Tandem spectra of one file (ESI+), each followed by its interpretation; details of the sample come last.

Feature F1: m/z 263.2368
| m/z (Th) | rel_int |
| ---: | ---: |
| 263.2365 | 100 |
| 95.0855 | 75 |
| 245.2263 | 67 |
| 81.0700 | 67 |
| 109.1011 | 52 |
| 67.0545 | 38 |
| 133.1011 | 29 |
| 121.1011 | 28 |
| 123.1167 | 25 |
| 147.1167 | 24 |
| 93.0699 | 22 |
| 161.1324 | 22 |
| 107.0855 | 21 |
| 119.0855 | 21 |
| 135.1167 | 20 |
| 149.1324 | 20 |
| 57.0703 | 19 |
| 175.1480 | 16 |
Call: The ion is C18H31O+. Estimated probability 1.00. RT = 323 s.
Fragment ions: 263.2365 C18H31O+ precursor; 245.2263 C18H29+ loss of H2O; 175.1480 C13H19+ loss of C5H12O; 161.1324 C12H17+; 149.1324 C11H17+; 147.1167 C11H15+; 135.1167 C10H15+; 133.1011 C10H13+; 123.1167 C9H15+; 119.0855 C9H11+; 109.1011 C8H13+; 107.0855 C8H11+; 95.0855 C7H11+; 93.0699 C7H9+; 81.0700 C6H9+; 67.0545 C5H7+; 57.0703 C4H9+

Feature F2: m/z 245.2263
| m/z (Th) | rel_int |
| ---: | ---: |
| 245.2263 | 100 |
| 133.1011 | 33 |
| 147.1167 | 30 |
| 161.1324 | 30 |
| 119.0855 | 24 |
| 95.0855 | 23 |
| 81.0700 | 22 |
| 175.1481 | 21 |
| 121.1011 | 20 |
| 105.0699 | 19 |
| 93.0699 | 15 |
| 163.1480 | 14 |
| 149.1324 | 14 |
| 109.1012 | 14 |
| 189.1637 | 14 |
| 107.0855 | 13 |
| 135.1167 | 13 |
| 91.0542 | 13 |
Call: The ion is C18H29+. Estimated probability 1.00. RT = 324 s.
Fragment ions: 245.2263 C18H29+ precursor; 189.1637 C14H21+ loss of C4H8; 175.1481 C13H19+ loss of C5H10; 163.1480 C12H19+ loss of C6H10; 161.1324 C12H17+ loss of C6H12; 149.1324 C11H17+ loss of C7H12; 147.1167 C11H15+ loss of C7H14; 135.1167 C10H15+; 133.1011 C10H13+; 119.0855 C9H11+; 109.1012 C8H13+; 107.0855 C8H11+; 105.0699 C8H9+; 95.0855 C7H11+; 93.0699 C7H9+; 91.0542 C7H7+; 81.0700 C6H9+

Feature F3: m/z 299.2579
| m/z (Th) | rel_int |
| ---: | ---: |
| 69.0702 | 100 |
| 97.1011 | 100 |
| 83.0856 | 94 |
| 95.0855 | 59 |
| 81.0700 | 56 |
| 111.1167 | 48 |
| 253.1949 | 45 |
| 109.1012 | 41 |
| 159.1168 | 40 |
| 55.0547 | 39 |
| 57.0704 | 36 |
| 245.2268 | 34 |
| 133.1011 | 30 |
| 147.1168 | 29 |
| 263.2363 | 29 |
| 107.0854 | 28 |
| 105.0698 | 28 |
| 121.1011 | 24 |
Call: The ion is C18H35O3+. Estimated probability 1.00. RT = 324 s.
Fragment ions: 263.2363 C18H31O+ loss of 2 H2O; 245.2268 C18H29+ loss of 3 H2O; 159.1168 C12H15+; 147.1168 C11H15+; 133.1011 C10H13+; 111.1167 C8H15+; 109.1012 C8H13+; 107.0854 C8H11+; 105.0698 C8H9+; 97.1011 C7H13+; 95.0855 C7H11+; 83.0856 C6H11+; 81.0700 C6H9+; 69.0702 C5H9+; 57.0704 C4H9+; 55.0547 C4H7+

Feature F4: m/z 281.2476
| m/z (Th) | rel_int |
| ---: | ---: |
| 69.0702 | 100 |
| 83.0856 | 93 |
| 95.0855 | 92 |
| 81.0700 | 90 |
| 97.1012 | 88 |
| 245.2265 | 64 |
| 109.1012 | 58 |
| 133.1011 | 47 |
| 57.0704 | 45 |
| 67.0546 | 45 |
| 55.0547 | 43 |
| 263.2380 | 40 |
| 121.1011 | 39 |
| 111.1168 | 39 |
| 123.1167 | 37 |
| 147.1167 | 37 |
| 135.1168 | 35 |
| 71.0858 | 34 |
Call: The ion is C18H33O2+. Estimated probability 1.00. RT = 324 s.
Fragment ions: 245.2265 C18H29+ loss of 2 H2O; 147.1167 C11H15+; 135.1168 C10H15+; 133.1011 C10H13+; 123.1167 C9H15+; 111.1168 C8H15+; 109.1012 C8H13+; 97.1012 C7H13+; 95.0855 C7H11+; 83.0856 C6H11+; 81.0700 C6H9+; 71.0858 C5H11+; 69.0702 C5H9+; 67.0546 C5H7+; 57.0704 C4H9+; 55.0547 C4H7+

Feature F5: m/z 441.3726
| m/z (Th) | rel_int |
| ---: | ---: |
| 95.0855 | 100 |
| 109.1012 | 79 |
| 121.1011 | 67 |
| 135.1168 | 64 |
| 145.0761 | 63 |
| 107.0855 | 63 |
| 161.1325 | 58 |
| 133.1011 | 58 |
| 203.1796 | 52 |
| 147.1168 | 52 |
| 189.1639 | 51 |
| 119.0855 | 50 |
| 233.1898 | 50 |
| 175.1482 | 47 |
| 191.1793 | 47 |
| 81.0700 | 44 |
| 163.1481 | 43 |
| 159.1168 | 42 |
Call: The ion is C30H49O2+. Estimated probability 1.00. RT = 325 s.
Fragment ions: 233.1898 C16H25O+; 203.1796 C15H23+; 191.1793 C14H23+; 189.1639 C14H21+; 175.1482 C13H19+; 163.1481 C12H19+; 161.1325 C12H17+; 159.1168 C12H15+; 147.1168 C11H15+; 135.1168 C10H15+; 133.1011 C10H13+; 119.0855 C9H11+; 109.1012 C8H13+; 107.0855 C8H11+; 95.0855 C7H11+; 81.0700 C6H9+

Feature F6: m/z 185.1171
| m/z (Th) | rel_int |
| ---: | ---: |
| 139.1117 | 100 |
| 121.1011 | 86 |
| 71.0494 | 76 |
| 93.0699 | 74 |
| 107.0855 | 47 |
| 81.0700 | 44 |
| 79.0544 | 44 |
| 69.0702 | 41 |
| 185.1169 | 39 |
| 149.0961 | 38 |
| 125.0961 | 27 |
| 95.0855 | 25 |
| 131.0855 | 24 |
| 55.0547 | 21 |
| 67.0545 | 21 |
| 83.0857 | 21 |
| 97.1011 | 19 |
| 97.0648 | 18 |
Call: The ion is C10H17O3+. Estimated probability 1.00. RT = 327 s.
Fragment ions: 185.1169 C10H17O3+ precursor; 149.0961 C10H13O+ loss of 2 H2O; 139.1117 C9H15O+ loss of CH2O2; 131.0855 C10H11+ loss of 3 H2O; 125.0961 C8H13O+ loss of C2H4O2; 107.0855 C8H11+ loss of C2H6O3; 97.1011 C7H13+ loss of C3H4O3; 97.0648 C6H9O+ loss of C4H8O2; 95.0855 C7H11+ loss of C3H6O3; 93.0699 C7H9+ loss of C3H8O3; 83.0857 C6H11+; 81.0700 C6H9+; 79.0544 C6H7+; 71.0494 C4H7O+; 69.0702 C5H9+; 67.0545 C5H7+; 55.0547 C4H7+

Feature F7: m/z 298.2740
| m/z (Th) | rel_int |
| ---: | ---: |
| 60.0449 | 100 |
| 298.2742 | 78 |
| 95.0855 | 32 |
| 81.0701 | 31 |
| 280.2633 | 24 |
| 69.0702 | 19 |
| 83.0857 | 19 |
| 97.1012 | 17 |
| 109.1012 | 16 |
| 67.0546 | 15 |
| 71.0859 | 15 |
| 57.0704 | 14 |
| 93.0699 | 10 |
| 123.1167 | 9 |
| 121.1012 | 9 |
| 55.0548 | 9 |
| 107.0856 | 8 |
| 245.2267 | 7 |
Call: The ion is C18H36NO2+. Estimated probability 1.00. RT = 328 s.
Fragment ions: 298.2742 C18H36NO2+ precursor; 280.2633 C18H34NO+ loss of H2O; 245.2267 C18H29+ loss of 2 H2O + NH3; 123.1167 C9H15+; 109.1012 C8H13+; 107.0856 C8H11+; 97.1012 C7H13+; 95.0855 C7H11+; 93.0699 C7H9+; 83.0857 C6H11+; 81.0701 C6H9+; 71.0859 C5H11+; 69.0702 C5H9+; 67.0546 C5H7+; 60.0449 C2H6NO+; 57.0704 C4H9+; 55.0548 C4H7+

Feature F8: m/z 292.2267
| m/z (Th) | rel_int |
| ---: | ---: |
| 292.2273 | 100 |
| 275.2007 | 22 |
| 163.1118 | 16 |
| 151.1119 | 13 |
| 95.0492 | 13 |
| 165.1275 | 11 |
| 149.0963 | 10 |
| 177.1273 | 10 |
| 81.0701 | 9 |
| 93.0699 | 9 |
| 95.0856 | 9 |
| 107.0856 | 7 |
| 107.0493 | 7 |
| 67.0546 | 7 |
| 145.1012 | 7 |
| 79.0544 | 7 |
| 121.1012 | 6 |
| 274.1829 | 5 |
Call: The ion is C18H30NO2+. Estimated probability 0.97. RT = 329 s.
Fragment ions: 292.2273 C18H30NO2+ precursor; 275.2007 C18H27O2+ loss of NH3; 177.1273 C12H17O+; 165.1275 C11H17O+; 163.1118 C11H15O+; 151.1119 C10H15O+; 149.0963 C10H13O+; 145.1012 C11H13+; 107.0856 C8H11+; 107.0493 C7H7O+; 95.0856 C7H11+; 95.0492 C6H7O+; 93.0699 C7H9+; 81.0701 C6H9+; 79.0544 C6H7+; 67.0546 C5H7+

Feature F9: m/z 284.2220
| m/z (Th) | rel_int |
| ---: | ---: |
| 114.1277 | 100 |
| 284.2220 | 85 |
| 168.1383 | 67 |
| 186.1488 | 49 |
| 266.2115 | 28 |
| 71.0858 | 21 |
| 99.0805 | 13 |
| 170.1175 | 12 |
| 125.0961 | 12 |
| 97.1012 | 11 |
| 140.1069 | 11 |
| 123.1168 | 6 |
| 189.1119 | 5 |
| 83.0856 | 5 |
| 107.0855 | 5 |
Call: The ion is C16H30NO3+. Estimated probability 0.99. RT = 329 s.
Fragment ions: 284.2220 C16H30NO3+ precursor; 266.2115 C16H28NO2+ loss of H2O; 186.1488 C10H20NO2+ loss of C6H10O; 170.1175 C9H16NO2+; 168.1383 C10H18NO+; 140.1069 C8H14NO+; 125.0961 C8H13O+; 123.1168 C9H15+; 114.1277 C7H16N+; 107.0855 C8H11+; 99.0805 C6H11O+; 97.1012 C7H13+; 83.0856 C6H11+; 71.0858 C5H11+

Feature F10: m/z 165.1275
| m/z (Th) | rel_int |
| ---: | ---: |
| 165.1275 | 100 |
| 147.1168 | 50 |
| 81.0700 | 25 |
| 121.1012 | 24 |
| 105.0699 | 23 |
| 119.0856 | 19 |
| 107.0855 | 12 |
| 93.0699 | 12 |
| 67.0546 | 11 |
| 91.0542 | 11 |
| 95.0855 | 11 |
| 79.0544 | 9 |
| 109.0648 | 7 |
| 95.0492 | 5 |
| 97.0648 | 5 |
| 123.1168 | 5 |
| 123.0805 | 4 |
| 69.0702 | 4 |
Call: The ion is C11H17O+. Estimated probability 1.00. RT = 329 s.
Fragment ions: 165.1275 C11H17O+ precursor; 147.1168 C11H15+ loss of H2O; 123.1168 C9H15+ loss of C2H2O; 123.0805 C8H11O+ loss of C3H6; 119.0856 C9H11+ loss of C2H6O; 109.0648 C7H9O+ loss of C4H8; 107.0855 C8H11+ loss of C3H6O; 105.0699 C8H9+ loss of C3H8O; 97.0648 C6H9O+ loss of C5H8; 95.0855 C7H11+ loss of C4H6O; 95.0492 C6H7O+ loss of C5H10; 93.0699 C7H9+ loss of C4H8O; 91.0542 C7H7+ loss of C4H10O; 81.0700 C6H9+ loss of C5H8O; 79.0544 C6H7+ loss of C5H10O; 69.0702 C5H9+ loss of C6H8O; 67.0546 C5H7+ loss of C6H10O

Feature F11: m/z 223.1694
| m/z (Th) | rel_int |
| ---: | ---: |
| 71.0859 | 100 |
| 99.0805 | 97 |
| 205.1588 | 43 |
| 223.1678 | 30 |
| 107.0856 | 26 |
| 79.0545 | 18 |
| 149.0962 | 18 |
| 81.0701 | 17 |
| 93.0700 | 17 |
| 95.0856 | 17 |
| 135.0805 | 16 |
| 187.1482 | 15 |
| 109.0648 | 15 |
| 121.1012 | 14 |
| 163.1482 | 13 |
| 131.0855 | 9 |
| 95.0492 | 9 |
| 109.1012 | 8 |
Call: The ion is C14H23O2+. Estimated probability 0.99. RT = 330 s.
Fragment ions: 223.1678 C14H23O2+ precursor; 205.1588 C14H21O+ loss of H2O; 187.1482 C14H19+ loss of 2 H2O; 163.1482 C12H19+ loss of C2H4O2; 149.0962 C10H13O+ loss of C4H10O; 135.0805 C9H11O+ loss of C5H12O; 109.1012 C8H13+; 109.0648 C7H9O+; 107.0856 C8H11+; 99.0805 C6H11O+; 95.0856 C7H11+; 95.0492 C6H7O+; 93.0700 C7H9+; 81.0701 C6H9+; 79.0545 C6H7+; 71.0859 C5H11+

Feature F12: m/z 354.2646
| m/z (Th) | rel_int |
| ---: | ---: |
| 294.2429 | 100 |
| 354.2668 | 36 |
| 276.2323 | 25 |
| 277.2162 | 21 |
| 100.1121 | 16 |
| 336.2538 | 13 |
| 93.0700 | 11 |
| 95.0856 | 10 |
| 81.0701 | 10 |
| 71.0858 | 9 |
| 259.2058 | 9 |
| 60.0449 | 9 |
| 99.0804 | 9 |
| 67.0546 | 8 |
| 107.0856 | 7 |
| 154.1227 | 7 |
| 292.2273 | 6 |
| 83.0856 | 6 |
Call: The ion is C20H36NO4+. Estimated probability 0.99. RT = 330 s.
Fragment ions: 354.2668 C20H36NO4+ precursor; 336.2538 C20H34NO3+ loss of H2O; 294.2429 C18H32NO2+ loss of C2H4O2; 292.2273 C18H30NO2+ loss of C2H6O2; 277.2162 C18H29O2+ loss of C2H7NO2; 276.2323 C18H30NO+ loss of C2H6O3; 259.2058 C18H27O+ loss of C2H9NO3; 154.1227 C9H16NO+; 107.0856 C8H11+; 100.1121 C6H14N+; 99.0804 C6H11O+; 95.0856 C7H11+; 93.0700 C7H9+; 83.0856 C6H11+; 81.0701 C6H9+; 71.0858 C5H11+; 67.0546 C5H7+; 60.0449 C2H6NO+

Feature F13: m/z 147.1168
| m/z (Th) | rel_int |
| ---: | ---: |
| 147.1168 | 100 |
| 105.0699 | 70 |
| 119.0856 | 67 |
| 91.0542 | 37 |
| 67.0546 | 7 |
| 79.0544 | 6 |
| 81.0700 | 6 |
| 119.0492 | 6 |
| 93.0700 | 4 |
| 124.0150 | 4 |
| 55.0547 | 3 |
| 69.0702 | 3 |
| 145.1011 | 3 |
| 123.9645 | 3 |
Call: The ion is C11H15+. Estimated probability 1.00. RT = 331 s.
Fragment ions: 147.1168 C11H15+ precursor; 119.0856 C9H11+ loss of C2H4; 105.0699 C8H9+ loss of C3H6; 93.0700 C7H9+ loss of C4H6; 91.0542 C7H7+ loss of C4H8; 81.0700 C6H9+ loss of C5H6; 79.0544 C6H7+ loss of C5H8; 69.0702 C5H9+ loss of C6H6; 67.0546 C5H7+ loss of C6H8; 55.0547 C4H7+ loss of C7H8

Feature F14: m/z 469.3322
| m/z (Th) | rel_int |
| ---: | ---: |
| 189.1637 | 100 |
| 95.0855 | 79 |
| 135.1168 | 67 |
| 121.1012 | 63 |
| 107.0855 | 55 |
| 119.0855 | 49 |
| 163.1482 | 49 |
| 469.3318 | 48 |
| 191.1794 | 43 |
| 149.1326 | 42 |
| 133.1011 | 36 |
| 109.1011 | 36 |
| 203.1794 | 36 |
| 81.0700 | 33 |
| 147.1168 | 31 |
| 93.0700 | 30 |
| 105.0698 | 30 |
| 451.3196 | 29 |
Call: Likely formula C30H44O4 ([M+H]+, ion C30H45O4+). Estimated probability 0.72. RT = 333 s.
Fragment ions: 469.3318 C30H45O4+ precursor; 451.3196 C30H43O3+ loss of H2O; 203.1794 C15H23+; 191.1794 C14H23+; 189.1637 C14H21+; 163.1482 C12H19+; 149.1326 C11H17+; 147.1168 C11H15+; 135.1168 C10H15+; 133.1011 C10H13+; 119.0855 C9H11+; 109.1011 C8H13+; 107.0855 C8H11+; 105.0698 C8H9+; 95.0855 C7H11+; 93.0700 C7H9+; 81.0700 C6H9+

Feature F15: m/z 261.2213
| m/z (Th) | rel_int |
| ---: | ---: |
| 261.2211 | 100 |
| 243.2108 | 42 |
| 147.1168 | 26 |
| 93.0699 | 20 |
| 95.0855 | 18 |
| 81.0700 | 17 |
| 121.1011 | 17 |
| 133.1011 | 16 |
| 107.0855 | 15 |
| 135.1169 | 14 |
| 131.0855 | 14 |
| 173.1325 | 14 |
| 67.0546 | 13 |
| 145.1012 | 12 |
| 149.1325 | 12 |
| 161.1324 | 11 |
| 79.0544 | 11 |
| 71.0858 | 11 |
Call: The ion is C18H29O+. Likely class: Fatty Acyls. Estimated probability 1.00. RT = 335 s.
Fragment ions: 261.2211 C18H29O+ precursor; 243.2108 C18H27+ loss of H2O; 173.1325 C13H17+ loss of C5H12O; 161.1324 C12H17+; 149.1325 C11H17+; 147.1168 C11H15+; 145.1012 C11H13+; 135.1169 C10H15+; 133.1011 C10H13+; 131.0855 C10H11+; 107.0855 C8H11+; 95.0855 C7H11+; 93.0699 C7H9+; 81.0700 C6H9+; 79.0544 C6H7+; 71.0858 C5H11+; 67.0546 C5H7+

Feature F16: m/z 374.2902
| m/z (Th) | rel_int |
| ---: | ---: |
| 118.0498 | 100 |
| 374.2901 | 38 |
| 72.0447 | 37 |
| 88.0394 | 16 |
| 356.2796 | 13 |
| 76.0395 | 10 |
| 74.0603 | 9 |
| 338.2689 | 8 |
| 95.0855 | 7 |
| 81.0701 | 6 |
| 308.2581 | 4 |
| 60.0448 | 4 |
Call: Likely formula C20H39NO5 ([M+H]+, ion C20H40NO5+). Estimated probability 0.89. RT = 335 s.
Fragment ions: 374.2901 C20H40NO5+ precursor; 356.2796 C20H38NO4+ loss of H2O; 338.2689 C20H36NO3+ loss of 2 H2O; 308.2581 C19H34NO2+ loss of CH6O3; 118.0498 C4H8NO3+; 95.0855 C7H11+; 88.0394 C3H6NO2+; 81.0701 C6H9+; 76.0395 C2H6NO2+; 74.0603 C3H8NO+; 72.0447 C3H6NO+; 60.0448 C2H6NO+

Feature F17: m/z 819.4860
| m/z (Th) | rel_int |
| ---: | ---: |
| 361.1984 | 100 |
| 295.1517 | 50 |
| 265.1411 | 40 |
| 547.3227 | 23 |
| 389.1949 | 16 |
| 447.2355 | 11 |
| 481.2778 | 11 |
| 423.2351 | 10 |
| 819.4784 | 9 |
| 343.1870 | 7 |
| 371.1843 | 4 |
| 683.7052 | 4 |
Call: Not annotated. RT = 336 s

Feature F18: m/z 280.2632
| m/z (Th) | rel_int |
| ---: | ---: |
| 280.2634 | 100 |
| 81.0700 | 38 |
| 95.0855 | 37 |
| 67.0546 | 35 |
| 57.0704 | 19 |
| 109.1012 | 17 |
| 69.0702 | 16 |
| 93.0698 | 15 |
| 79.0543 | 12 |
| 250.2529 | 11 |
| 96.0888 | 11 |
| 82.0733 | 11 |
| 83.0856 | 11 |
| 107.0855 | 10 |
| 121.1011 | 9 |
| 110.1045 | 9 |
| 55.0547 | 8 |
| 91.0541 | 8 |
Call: The ion is C18H34NO+. Estimated probability 0.95. RT = 336 s.
Fragment ions: 280.2634 C18H34NO+ precursor; 250.2529 C17H32N+ loss of CH2O; 109.1012 C8H13+; 107.0855 C8H11+; 95.0855 C7H11+; 93.0698 C7H9+; 91.0541 C7H7+; 83.0856 C6H11+; 81.0700 C6H9+; 79.0543 C6H7+; 69.0702 C5H9+; 67.0546 C5H7+; 57.0704 C4H9+; 55.0547 C4H7+

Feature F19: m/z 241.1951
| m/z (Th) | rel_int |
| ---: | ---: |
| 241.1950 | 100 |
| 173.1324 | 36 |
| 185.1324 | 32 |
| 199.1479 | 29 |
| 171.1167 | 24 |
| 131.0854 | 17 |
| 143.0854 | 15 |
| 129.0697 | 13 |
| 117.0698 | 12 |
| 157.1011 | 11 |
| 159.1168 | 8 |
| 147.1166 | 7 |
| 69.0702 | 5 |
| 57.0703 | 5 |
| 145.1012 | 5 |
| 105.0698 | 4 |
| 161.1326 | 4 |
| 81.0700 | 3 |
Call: The ion is C18H25+. Estimated probability 0.99. RT = 337 s.
Fragment ions: 241.1950 C18H25+ precursor; 199.1479 C15H19+ loss of C3H6; 185.1324 C14H17+ loss of C4H8; 173.1324 C13H17+ loss of C5H8; 171.1167 C13H15+ loss of C5H10; 161.1326 C12H17+ loss of C6H8; 159.1168 C12H15+ loss of C6H10; 157.1011 C12H13+ loss of C6H12; 147.1166 C11H15+ loss of C7H10; 145.1012 C11H13+ loss of C7H12; 143.0854 C11H11+ loss of C7H14; 131.0854 C10H11+; 129.0697 C10H9+; 117.0698 C9H9+; 105.0698 C8H9+; 81.0700 C6H9+; 69.0702 C5H9+; 57.0703 C4H9+

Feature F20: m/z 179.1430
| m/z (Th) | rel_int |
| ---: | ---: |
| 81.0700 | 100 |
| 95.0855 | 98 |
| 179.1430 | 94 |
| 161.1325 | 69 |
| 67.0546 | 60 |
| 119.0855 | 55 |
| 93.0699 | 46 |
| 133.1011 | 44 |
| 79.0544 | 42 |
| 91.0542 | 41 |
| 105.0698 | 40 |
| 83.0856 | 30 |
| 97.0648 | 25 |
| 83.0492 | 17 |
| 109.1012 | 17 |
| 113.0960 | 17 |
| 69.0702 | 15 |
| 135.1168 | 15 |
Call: The ion is C12H19O+. Estimated probability 1.00. RT = 338 s.
Fragment ions: 179.1430 C12H19O+ precursor; 161.1325 C12H17+ loss of H2O; 135.1168 C10H15+ loss of C2H4O; 133.1011 C10H13+ loss of C2H6O; 119.0855 C9H11+ loss of C3H8O; 113.0960 C7H13O+ loss of C5H6; 109.1012 C8H13+ loss of C4H6O; 105.0698 C8H9+ loss of C4H10O; 97.0648 C6H9O+ loss of C6H10; 95.0855 C7H11+ loss of C5H8O; 93.0699 C7H9+ loss of C5H10O; 91.0542 C7H7+ loss of C5H12O; 83.0856 C6H11+ loss of C6H8O; 83.0492 C5H7O+ loss of C7H12; 81.0700 C6H9+ loss of C6H10O; 79.0544 C6H7+; 69.0702 C5H9+; 67.0546 C5H7+

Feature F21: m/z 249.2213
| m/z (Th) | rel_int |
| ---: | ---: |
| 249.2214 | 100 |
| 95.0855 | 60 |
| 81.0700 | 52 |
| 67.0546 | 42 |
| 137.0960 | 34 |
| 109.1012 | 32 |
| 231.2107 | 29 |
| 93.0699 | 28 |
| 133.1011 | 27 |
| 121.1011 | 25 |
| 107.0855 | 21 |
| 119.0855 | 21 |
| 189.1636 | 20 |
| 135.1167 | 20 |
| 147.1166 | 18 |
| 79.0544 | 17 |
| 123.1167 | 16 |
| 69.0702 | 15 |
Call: The ion is C17H29O+. Estimated probability 1.00. RT = 338 s.
Fragment ions: 249.2214 C17H29O+ precursor; 231.2107 C17H27+ loss of H2O; 189.1636 C14H21+ loss of C3H8O; 147.1166 C11H15+; 137.0960 C9H13O+; 135.1167 C10H15+; 133.1011 C10H13+; 123.1167 C9H15+; 119.0855 C9H11+; 109.1012 C8H13+; 107.0855 C8H11+; 95.0855 C7H11+; 93.0699 C7H9+; 81.0700 C6H9+; 79.0544 C6H7+; 69.0702 C5H9+; 67.0546 C5H7+

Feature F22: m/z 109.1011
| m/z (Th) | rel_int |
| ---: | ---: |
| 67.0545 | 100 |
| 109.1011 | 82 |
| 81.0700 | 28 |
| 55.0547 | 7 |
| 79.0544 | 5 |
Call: The ion is C8H13+. Estimated probability 1.00. RT = 338 s.
Fragment ions: 109.1011 C8H13+ precursor; 81.0700 C6H9+ loss of C2H4; 79.0544 C6H7+ loss of C2H6; 67.0545 C5H7+ loss of C3H6; 55.0547 C4H7+ loss of C4H6

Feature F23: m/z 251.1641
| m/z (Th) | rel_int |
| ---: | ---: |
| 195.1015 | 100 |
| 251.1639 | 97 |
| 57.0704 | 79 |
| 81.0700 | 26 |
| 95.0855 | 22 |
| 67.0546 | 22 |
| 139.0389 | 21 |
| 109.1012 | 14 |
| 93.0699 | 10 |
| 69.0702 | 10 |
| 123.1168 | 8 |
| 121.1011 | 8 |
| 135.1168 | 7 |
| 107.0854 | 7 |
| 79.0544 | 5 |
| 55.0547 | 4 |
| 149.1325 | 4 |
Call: Likely formula C15H22O3 ([M+H]+, ion C15H23O3+). Estimated probability 0.99. RT = 339 s.
Candidates for C15H22O3 [M+H]+, with the chance of each: 3,5-Di-Tert-Butyl-4-Hydroxybenzoic Acid, CC(C)(C)c1cc(C(=O)O)cc(C(C)(C)C)c1O, p=0.15; not listed, p=0.85
Fragment ions: 251.1639 C15H23O3+ precursor; 195.1015 C11H15O3+ loss of C4H8; 149.1325 C11H17+; 139.0389 C7H7O3+; 135.1168 C10H15+; 123.1168 C9H15+; 109.1012 C8H13+; 107.0854 C8H11+; 95.0855 C7H11+; 93.0699 C7H9+; 81.0700 C6H9+; 79.0544 C6H7+; 69.0702 C5H9+; 67.0546 C5H7+; 57.0704 C4H9+; 55.0547 C4H7+

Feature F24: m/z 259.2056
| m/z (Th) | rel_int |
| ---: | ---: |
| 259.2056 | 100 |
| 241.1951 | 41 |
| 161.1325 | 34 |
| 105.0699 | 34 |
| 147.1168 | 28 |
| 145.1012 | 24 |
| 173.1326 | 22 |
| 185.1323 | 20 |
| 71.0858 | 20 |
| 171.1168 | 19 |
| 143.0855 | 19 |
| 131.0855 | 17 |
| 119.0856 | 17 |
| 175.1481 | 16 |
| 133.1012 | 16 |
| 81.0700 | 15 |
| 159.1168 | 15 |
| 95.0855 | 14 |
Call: The ion is C18H27O+. Estimated probability 1.00. RT = 340 s.
Fragment ions: 259.2056 C18H27O+ precursor; 241.1951 C18H25+ loss of H2O; 185.1323 C14H17+ loss of C4H10O; 175.1481 C13H19+ loss of C5H8O; 173.1326 C13H17+ loss of C5H10O; 171.1168 C13H15+ loss of C5H12O; 161.1325 C12H17+ loss of C6H10O; 159.1168 C12H15+; 147.1168 C11H15+; 145.1012 C11H13+; 143.0855 C11H11+; 133.1012 C10H13+; 131.0855 C10H11+; 119.0856 C9H11+; 105.0699 C8H9+; 95.0855 C7H11+; 81.0700 C6H9+; 71.0858 C5H11+

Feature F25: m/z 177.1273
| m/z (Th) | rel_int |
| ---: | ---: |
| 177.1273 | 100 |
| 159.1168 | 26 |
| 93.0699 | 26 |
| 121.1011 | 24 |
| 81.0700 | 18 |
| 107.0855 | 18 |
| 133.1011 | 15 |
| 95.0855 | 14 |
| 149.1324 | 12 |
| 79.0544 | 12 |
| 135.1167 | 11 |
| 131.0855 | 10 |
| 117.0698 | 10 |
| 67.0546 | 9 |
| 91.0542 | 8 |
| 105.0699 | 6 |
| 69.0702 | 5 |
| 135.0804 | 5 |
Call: The ion is C12H17O+. Estimated probability 1.00. RT = 340 s.
Fragment ions: 177.1273 C12H17O+ precursor; 159.1168 C12H15+ loss of H2O; 149.1324 C11H17+ loss of CO; 135.1167 C10H15+ loss of C2H2O; 135.0804 C9H11O+ loss of C3H6; 133.1011 C10H13+ loss of C2H4O; 131.0855 C10H11+ loss of C2H6O; 117.0698 C9H9+ loss of C3H8O; 107.0855 C8H11+ loss of C4H6O; 105.0699 C8H9+ loss of C4H8O; 95.0855 C7H11+ loss of C5H6O; 93.0699 C7H9+ loss of C5H8O; 91.0542 C7H7+ loss of C5H10O; 81.0700 C6H9+ loss of C6H8O; 79.0544 C6H7+ loss of C6H10O; 69.0702 C5H9+; 67.0546 C5H7+

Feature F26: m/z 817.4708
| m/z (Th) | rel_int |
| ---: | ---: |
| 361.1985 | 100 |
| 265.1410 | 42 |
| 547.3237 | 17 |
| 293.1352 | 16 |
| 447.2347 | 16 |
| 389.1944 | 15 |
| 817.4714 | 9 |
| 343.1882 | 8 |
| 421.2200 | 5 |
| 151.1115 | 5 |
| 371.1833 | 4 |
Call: Unknown. RT = 341 s

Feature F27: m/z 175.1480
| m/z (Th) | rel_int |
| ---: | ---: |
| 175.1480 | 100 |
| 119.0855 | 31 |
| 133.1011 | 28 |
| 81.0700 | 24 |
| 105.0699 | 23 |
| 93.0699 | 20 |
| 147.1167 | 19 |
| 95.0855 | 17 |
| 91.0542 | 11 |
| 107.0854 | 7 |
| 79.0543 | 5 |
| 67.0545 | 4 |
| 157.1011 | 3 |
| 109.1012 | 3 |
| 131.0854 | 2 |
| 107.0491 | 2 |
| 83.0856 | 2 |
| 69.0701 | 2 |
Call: The ion is C13H19+. Estimated probability 1.00. RT = 341 s.
Fragment ions: 175.1480 C13H19+ precursor; 147.1167 C11H15+ loss of C2H4; 133.1011 C10H13+ loss of C3H6; 131.0854 C10H11+ loss of C3H8; 119.0855 C9H11+ loss of C4H8; 109.1012 C8H13+ loss of C5H6; 107.0854 C8H11+ loss of C5H8; 105.0699 C8H9+ loss of C5H10; 95.0855 C7H11+ loss of C6H8; 93.0699 C7H9+ loss of C6H10; 91.0542 C7H7+ loss of C6H12; 83.0856 C6H11+ loss of C7H8; 81.0700 C6H9+ loss of C7H10; 79.0543 C6H7+ loss of C7H12; 69.0701 C5H9+; 67.0545 C5H7+

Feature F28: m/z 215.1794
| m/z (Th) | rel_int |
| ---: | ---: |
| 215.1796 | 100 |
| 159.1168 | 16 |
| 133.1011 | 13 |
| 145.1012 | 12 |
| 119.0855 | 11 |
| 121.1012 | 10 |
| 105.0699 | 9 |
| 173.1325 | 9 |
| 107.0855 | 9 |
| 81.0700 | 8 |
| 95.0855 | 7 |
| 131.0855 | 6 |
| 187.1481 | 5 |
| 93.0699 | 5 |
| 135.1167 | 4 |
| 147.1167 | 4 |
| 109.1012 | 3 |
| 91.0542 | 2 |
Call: The ion is C16H23+. Estimated probability 1.00. RT = 342 s.
Fragment ions: 215.1796 C16H23+ precursor; 187.1481 C14H19+ loss of C2H4; 173.1325 C13H17+ loss of C3H6; 159.1168 C12H15+ loss of C4H8; 147.1167 C11H15+ loss of C5H8; 145.1012 C11H13+ loss of C5H10; 135.1167 C10H15+ loss of C6H8; 133.1011 C10H13+ loss of C6H10; 131.0855 C10H11+ loss of C6H12; 119.0855 C9H11+ loss of C7H12; 109.1012 C8H13+; 107.0855 C8H11+; 105.0699 C8H9+; 95.0855 C7H11+; 93.0699 C7H9+; 91.0542 C7H7+; 81.0700 C6H9+

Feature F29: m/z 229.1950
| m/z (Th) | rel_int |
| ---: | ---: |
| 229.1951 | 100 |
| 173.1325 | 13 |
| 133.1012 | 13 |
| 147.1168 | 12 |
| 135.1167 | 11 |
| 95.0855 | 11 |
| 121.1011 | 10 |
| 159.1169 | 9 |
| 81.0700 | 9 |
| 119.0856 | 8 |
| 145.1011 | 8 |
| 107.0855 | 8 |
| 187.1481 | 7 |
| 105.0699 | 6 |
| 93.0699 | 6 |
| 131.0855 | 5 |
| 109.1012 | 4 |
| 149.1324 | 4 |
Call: The ion is C17H25+. Estimated probability 0.99. RT = 342 s.
Fragment ions: 229.1951 C17H25+ precursor; 187.1481 C14H19+ loss of C3H6; 173.1325 C13H17+ loss of C4H8; 159.1169 C12H15+ loss of C5H10; 149.1324 C11H17+ loss of C6H8; 147.1168 C11H15+ loss of C6H10; 145.1011 C11H13+ loss of C6H12; 135.1167 C10H15+ loss of C7H10; 133.1012 C10H13+ loss of C7H12; 131.0855 C10H11+ loss of C7H14; 119.0856 C9H11+; 109.1012 C8H13+; 107.0855 C8H11+; 105.0699 C8H9+; 95.0855 C7H11+; 93.0699 C7H9+; 81.0700 C6H9+

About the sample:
Source given for the study: environmental samples
Mass spectrometer: Q Exactive
Method: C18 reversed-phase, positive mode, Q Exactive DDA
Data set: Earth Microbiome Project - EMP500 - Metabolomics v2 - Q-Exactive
